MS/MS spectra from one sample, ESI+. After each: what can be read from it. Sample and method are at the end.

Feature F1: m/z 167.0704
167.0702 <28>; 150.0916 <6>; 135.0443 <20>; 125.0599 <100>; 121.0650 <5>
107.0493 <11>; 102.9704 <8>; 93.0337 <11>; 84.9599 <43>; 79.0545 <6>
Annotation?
Ion formula C9H11O3+; adduct and structure open. Eluted at 2.4 min.
Fragment ions: m/z 167.0702 precursor; m/z 135.0443 C8H7O2+ (loss of CH4O); m/z 125.0599 C7H9O2+ (loss of C2H2O); m/z 121.0650 C8H9O+ (loss of CH2O2); m/z 107.0493 C7H7O+ (loss of C2H4O2); m/z 93.0337 C6H5O+ (loss of C3H6O2); m/z 79.0545 C6H7+ (loss of C3H4O3)

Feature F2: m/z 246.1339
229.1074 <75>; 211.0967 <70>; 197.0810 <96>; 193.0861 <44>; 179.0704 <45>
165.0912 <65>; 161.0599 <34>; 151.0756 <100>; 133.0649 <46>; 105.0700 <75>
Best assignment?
Ion formula C11H20NO5+; adduct and structure open. Eluted at 3.6 min.
Fragment ions: m/z 229.1074 C11H17O5+ (loss of NH3); m/z 211.0967 C11H15O4+ (loss of H2O + NH3); m/z 197.0810 C10H13O4+ (loss of CH7NO); m/z 193.0861 C11H13O3+ (loss of 2 H2O + NH3); m/z 179.0704 C10H11O3+ (loss of CH9NO2); m/z 165.0912 C10H13O2+ (loss of CH7NO3); m/z 161.0599 C10H9O2+ (loss of CH11NO3); m/z 151.0756 C9H11O2+ (loss of C2H9NO3); m/z 133.0649 C9H9O+; m/z 105.0700 C8H9+

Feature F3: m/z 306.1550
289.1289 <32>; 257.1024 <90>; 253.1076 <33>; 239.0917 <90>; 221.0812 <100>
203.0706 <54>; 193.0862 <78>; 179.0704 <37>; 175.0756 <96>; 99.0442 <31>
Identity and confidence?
Ion C13H24NO7+, likely [M+NH4]+ of C13H20O7; structure open. Eluted at 3.6 min.
Fragment ions: m/z 289.1289 C13H21O7+ (loss of NH3); m/z 257.1024 C12H17O6+ (loss of CH7NO); m/z 253.1076 C13H17O5+ (loss of 2 H2O + NH3); m/z 239.0917 C12H15O5+ (loss of CH9NO2); m/z 221.0812 C12H13O4+ (loss of CH11NO3); m/z 203.0706 C12H11O3+; m/z 193.0862 C11H13O3+; m/z 179.0704 C10H11O3+; m/z 175.0756 C11H11O2+; m/z 99.0442 C5H7O2+

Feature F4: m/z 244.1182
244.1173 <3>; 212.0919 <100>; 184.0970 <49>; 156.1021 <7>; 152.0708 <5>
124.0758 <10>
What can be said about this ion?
Ion C11H18NO5+, likely [M+H]+ of C11H17NO5; structure open. Class: Carboxylic acids and derivatives. Eluted at 4.6 min.
Fragment ions: m/z 244.1173 precursor; m/z 212.0919 C10H14NO4+ (loss of CH4O); m/z 184.0970 C9H14NO3+ (loss of C2H4O2); m/z 156.1021 C8H14NO2+ (loss of C3H4O3); m/z 152.0708 C8H10NO2+ (loss of C3H8O3); m/z 124.0758 C7H10NO+

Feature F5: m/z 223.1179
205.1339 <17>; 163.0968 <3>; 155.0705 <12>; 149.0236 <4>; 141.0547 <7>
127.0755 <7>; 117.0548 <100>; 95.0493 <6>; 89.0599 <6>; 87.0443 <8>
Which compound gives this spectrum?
Ion C9H19O6+, likely [M+H]+ of C9H18O6; structure open. Eluted at 2.8 min.
Fragment ions: m/z 155.0705 C8H11O3+ (loss of CH8O3); m/z 141.0547 C7H9O3+ (loss of C2H10O3); m/z 127.0755 C7H11O2+ (loss of C2H8O4); m/z 117.0548 C5H9O3+; m/z 95.0493 C6H7O+; m/z 89.0599 C4H9O2+; m/z 87.0443 C4H7O2+

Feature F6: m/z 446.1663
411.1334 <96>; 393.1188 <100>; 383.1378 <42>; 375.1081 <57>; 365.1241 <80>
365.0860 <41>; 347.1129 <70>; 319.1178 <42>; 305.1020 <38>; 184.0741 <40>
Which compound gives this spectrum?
Unassigned. Eluted at 3.0 min.

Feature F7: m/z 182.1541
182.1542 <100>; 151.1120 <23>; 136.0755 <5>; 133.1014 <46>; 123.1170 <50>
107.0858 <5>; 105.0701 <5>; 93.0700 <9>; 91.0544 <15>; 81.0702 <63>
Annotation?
Ion formula C11H20NO+; adduct and structure open. Eluted at 2.3 min.
Fragment ions: m/z 182.1542 precursor; m/z 151.1120 C10H15O+ (loss of CH5N); m/z 133.1014 C10H13+ (loss of CH7NO); m/z 123.1170 C9H15+ (loss of C2H5NO); m/z 107.0858 C8H11+ (loss of C3H9NO); m/z 105.0701 C8H9+ (loss of C3H11NO); m/z 93.0700 C7H9+ (loss of C4H11NO); m/z 91.0544 C7H7+ (loss of C4H13NO); m/z 81.0702 C6H9+

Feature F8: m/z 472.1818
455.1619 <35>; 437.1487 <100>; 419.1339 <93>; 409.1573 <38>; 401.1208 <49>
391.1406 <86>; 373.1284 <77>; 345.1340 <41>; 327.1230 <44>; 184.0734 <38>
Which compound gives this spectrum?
No confident match or formula. Eluted at 3.7 min.

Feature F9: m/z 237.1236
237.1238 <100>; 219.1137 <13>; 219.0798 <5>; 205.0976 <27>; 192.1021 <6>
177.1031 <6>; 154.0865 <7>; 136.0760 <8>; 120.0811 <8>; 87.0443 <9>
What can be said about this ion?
Ion formula C12H17N2O3+; adduct and structure open. Eluted at 2.2 min.
Fragment ions: m/z 237.1238 precursor; m/z 219.1137 C12H15N2O2+ (loss of H2O); m/z 205.0976 C11H13N2O2+ (loss of CH4O); m/z 192.1021 C11H14NO2+ (loss of CH3NO); m/z 177.1031 C10H13N2O+ (loss of C2H4O2); m/z 154.0865 C8H12NO2+ (loss of C4H5NO); m/z 136.0760 C8H10NO+; m/z 120.0811 C8H10N+; m/z 87.0443 C4H7O2+

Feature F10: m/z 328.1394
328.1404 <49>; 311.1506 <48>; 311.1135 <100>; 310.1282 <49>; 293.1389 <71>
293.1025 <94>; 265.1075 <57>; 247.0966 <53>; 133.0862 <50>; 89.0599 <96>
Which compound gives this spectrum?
Ion formula C15H22NO7+; adduct and structure open. Eluted at 3.8 min.
Fragment ions: m/z 328.1404 precursor; m/z 311.1135 C15H19O7+ (loss of NH3); m/z 310.1282 C15H20NO6+ (loss of H2O); m/z 293.1025 C15H17O6+ (loss of H2O + NH3); m/z 265.1075 C14H17O5+ (loss of CH5NO2); m/z 247.0966 C14H15O4+ (loss of CH7NO3); m/z 133.0862 C6H13O3+; m/z 89.0599 C4H9O2+

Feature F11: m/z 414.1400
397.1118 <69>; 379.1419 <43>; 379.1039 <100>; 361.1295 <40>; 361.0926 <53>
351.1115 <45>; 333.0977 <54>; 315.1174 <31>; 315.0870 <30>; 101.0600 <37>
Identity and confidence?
Ion formula C18H24NO10+; adduct and structure open. Eluted at 2.5 min.
Fragment ions: m/z 379.1039 C18H19O9+ (loss of H2O + NH3); m/z 361.0926 C18H17O8+ (loss of 2 H2O + NH3); m/z 333.0977 C17H17O7+ (loss of CH7NO3); m/z 315.0870 C17H15O6+ (loss of CH9NO4); m/z 101.0600 C5H9O2+

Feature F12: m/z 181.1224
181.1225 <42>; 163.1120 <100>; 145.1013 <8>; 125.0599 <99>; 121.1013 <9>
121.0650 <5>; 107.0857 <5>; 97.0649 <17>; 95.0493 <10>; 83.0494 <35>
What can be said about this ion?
Ion C11H17O2+, likely [M+H]+ of C11H16O2; structure open. Eluted at 4.1 min.
Fragment ions: m/z 181.1225 precursor; m/z 163.1120 C11H15O+ (loss of H2O); m/z 145.1013 C11H13+ (loss of 2 H2O); m/z 125.0599 C7H9O2+ (loss of C4H8); m/z 121.1013 C9H13+ (loss of C2H4O2); m/z 121.0650 C8H9O+ (loss of C3H8O); m/z 107.0857 C8H11+ (loss of C3H6O2); m/z 97.0649 C6H9O+ (loss of C5H8O); m/z 95.0493 C6H7O+ (loss of C5H10O); m/z 83.0494 C5H7O+ (loss of C6H10O)
Possible structures for C11H16O2 [M+H]+ (probability): 3-methyl-1-(7-oxabicyclo[2.2.1]heptan-2-yl)but-2-en-1-one, CC(C)=CC(=O)C1CC2CCC1O2: 0.10; 2,2-dimethyl-5,6,7,8-tetrahydro-3H-chromen-4-one, CC1(C)CC(=O)C2=C(CCCC2)O1: 0.06; CC(C)=CC(=O)CC1CCCC1=O (in silico): 0.03; something else: 0.81

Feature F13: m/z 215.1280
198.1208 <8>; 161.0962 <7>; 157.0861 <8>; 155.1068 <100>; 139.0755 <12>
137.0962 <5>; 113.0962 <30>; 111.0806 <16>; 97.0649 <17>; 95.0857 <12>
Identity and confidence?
Ion formula C11H19O4+; adduct and structure open. Eluted at 4.8 min.
Fragment ions: m/z 161.0962 C11H13O+ (loss of 3 H2O); m/z 157.0861 C8H13O3+ (loss of C3H6O); m/z 155.1068 C9H15O2+ (loss of C2H4O2); m/z 139.0755 C8H11O2+ (loss of C3H8O2); m/z 137.0962 C9H13O+ (loss of C2H6O3); m/z 113.0962 C7H13O+; m/z 111.0806 C7H11O+; m/z 97.0649 C6H9O+; m/z 95.0857 C7H11+

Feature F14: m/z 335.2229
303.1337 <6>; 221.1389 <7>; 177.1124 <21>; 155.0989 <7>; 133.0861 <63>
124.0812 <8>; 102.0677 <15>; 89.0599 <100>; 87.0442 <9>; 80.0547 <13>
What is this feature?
Ion C20H31O4+, likely [M+H]+ of C20H30O4; structure open. Eluted at 4.5 min.
Fragment ions: m/z 87.0442 C4H7O2+
Possible structures for C20H30O4 [M+H]+ (probability): Prostaglandin J2, CCCCCC(O)C=CC1C(=O)C=CC1CC=CCCCC(=O)O: 0.27; something else: 0.73

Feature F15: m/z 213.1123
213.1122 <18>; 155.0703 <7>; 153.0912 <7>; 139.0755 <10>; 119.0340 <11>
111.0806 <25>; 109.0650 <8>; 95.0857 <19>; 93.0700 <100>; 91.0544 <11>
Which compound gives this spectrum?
Ion formula C11H17O4+; adduct and structure open. Eluted at 3.9 min.
Fragment ions: m/z 213.1122 precursor; m/z 155.0703 C8H11O3+ (loss of C3H6O); m/z 153.0912 C9H13O2+ (loss of C2H4O2); m/z 139.0755 C8H11O2+ (loss of C3H6O2); m/z 119.0340 C4H7O4+ (loss of C7H10); m/z 111.0806 C7H11O+; m/z 109.0650 C7H9O+; m/z 95.0857 C7H11+; m/z 93.0700 C7H9+; m/z 91.0544 C7H7+

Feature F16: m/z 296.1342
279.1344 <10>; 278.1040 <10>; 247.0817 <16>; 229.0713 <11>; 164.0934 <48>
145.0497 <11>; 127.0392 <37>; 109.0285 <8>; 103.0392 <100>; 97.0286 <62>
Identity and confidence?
Ion C11H22NO8+, likely [M+NH4]+ of C11H18O8; structure open. Eluted at 2.4 min.
Fragment ions: m/z 247.0817 C10H15O7+ (loss of CH7NO); m/z 229.0713 C10H13O6+ (loss of CH9NO2); m/z 145.0497 C6H9O4+; m/z 127.0392 C6H7O3+; m/z 109.0285 C6H5O2+; m/z 103.0392 C4H7O3+; m/z 97.0286 C5H5O2+

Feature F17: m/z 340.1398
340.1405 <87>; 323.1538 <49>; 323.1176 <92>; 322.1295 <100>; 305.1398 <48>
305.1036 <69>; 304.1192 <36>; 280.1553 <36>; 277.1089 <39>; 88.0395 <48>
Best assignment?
Ion formula C16H22NO7+; adduct and structure open. Eluted at 3.4 min.
Fragment ions: m/z 340.1405 precursor; m/z 322.1295 C16H20NO6+ (loss of H2O); m/z 304.1192 C16H18NO5+ (loss of 2 H2O); m/z 88.0395 C3H6NO2+

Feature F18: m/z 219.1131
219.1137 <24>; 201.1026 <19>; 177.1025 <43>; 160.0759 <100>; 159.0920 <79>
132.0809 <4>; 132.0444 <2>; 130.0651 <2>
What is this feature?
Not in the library, but it fragments like C5:0 Serotonin (CCCCC(=O)NCCc1c[nH]c2ccc(O)cc12) offset by -42.0470 = -C3H6. Formula C12H14N2O2, [M+H]+. Eluted at 3.8 min.
Fragment ions: m/z 219.1137 precursor; m/z 201.1026 C12H13N2O+ (loss of H2O); m/z 177.1025 C10H13N2O+ (loss of C2H2O); m/z 160.0759 C10H10NO+ (loss of C2H5NO); m/z 159.0920 C10H11N2+ (loss of C2H4O2); m/z 132.0809 C9H10N+ (loss of C3H5NO2); m/z 132.0444 C8H6NO+ (loss of C4H9NO)

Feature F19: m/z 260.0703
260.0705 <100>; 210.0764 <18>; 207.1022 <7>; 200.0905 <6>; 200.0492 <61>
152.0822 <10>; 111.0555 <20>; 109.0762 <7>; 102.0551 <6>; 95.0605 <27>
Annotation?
Ion C9H14N3O4S+, likely [M+H]+ of C9H13N3O4S; structure open. Class: Carboxylic acids and derivatives. Eluted at 3.4 min.
Fragment ions: m/z 260.0705 precursor; m/z 200.0492 C7H10N3O2S+ (loss of C2H4O2); m/z 152.0822 C7H10N3O+; m/z 111.0555 C5H7N2O+; m/z 109.0762 C6H9N2+; m/z 102.0551 C4H8NO2+; m/z 95.0605 C5H7N2+

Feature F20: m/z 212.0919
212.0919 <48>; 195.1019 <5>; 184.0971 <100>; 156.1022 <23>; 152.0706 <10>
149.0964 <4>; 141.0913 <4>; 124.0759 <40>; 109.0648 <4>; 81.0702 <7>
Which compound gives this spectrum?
Ion formula C10H14NO4+; adduct and structure open. Eluted at 4.7 min.
Fragment ions: m/z 212.0919 precursor; m/z 184.0971 C9H14NO3+ (loss of CO); m/z 156.1022 C8H14NO2+ (loss of C2O2); m/z 152.0706 C8H10NO2+ (loss of C2H4O2); m/z 124.0759 C7H10NO+ (loss of C3H4O3); m/z 81.0702 C6H9+

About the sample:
Source given for the study: Ocean Environmental Samples
MS platform: Q Exactive
Sample: method: Q Exactive
Study: 220420 EcoHABMBARI0421 EnvMetabOrbi
Keywords: Ocean
Accession: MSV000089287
